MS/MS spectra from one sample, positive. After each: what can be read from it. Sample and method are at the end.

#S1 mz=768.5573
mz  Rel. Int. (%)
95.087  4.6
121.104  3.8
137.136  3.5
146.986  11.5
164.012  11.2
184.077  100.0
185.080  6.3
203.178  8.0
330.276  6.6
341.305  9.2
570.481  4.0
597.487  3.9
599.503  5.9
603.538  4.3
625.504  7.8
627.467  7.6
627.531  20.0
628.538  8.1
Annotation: The ion is C43H79NO8P+. Likely class: Glycerophospholipids. Confidence 0.94. It comes off at 441 s.
Peak formulas, by exact mass: 628.538 C37H75NO4P+ | 627.531 C41H71O4+ | 603.538 C39H71O4+ | 599.503 C39H67O4+ | 341.305 C21H41O3+ | 203.178 C15H23+ | 184.077 C12H10NO+

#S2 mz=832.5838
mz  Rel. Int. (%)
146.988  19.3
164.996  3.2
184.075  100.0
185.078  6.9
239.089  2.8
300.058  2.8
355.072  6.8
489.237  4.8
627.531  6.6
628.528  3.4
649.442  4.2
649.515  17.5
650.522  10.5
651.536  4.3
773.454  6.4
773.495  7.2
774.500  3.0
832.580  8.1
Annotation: phosphatidylcholine; PC 40:7; C48H82NO8P; [M+H]+. Sum composition; the individual chains are not resolved. It comes off at 435 s.
Peak formulas, by exact mass: 832.580 C48H83NO8P+ precursor | 650.522 C39H73NO4P+ | 489.237 C27H38O6P+ | 184.075 C12H10NO+

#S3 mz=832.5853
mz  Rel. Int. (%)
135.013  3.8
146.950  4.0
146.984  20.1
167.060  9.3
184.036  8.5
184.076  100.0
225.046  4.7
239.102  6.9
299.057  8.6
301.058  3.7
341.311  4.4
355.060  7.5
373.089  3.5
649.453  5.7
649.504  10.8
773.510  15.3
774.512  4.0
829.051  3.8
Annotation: Ion C48H83NO8P+, likely [M+H]+ of C48H82NO8P; structure open. Confidence 0.98. It comes off at 404 s.
Peak formulas, by exact mass: 773.510 C45H74O8P+ (C3H9N lost) | 239.102 C9H20O5P+ | 184.076 C12H10NO+ | 184.036 C4H11NO5P+ | 146.984 C4H4O4P+

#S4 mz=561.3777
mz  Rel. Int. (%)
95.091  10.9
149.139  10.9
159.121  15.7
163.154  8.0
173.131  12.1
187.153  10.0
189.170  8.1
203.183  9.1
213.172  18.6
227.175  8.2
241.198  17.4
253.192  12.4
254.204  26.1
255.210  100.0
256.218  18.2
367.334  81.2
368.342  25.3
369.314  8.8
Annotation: The ion is C33H53O7+. Confidence 0.93. It comes off at 340 s.
Peak formulas, by exact mass: 369.314 C26H41O+ | 367.334 C27H43+ | 255.210 C19H27+ | 173.131 C13H17+

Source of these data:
Source given for the study: animalia
MS platform: maXis
Preparation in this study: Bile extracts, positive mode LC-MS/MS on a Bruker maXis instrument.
Material: bile
Method: positive mode LC-MS/MS, maXis
Project: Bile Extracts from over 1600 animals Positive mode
Tags: Bile Acids, Animals, Bile Salts
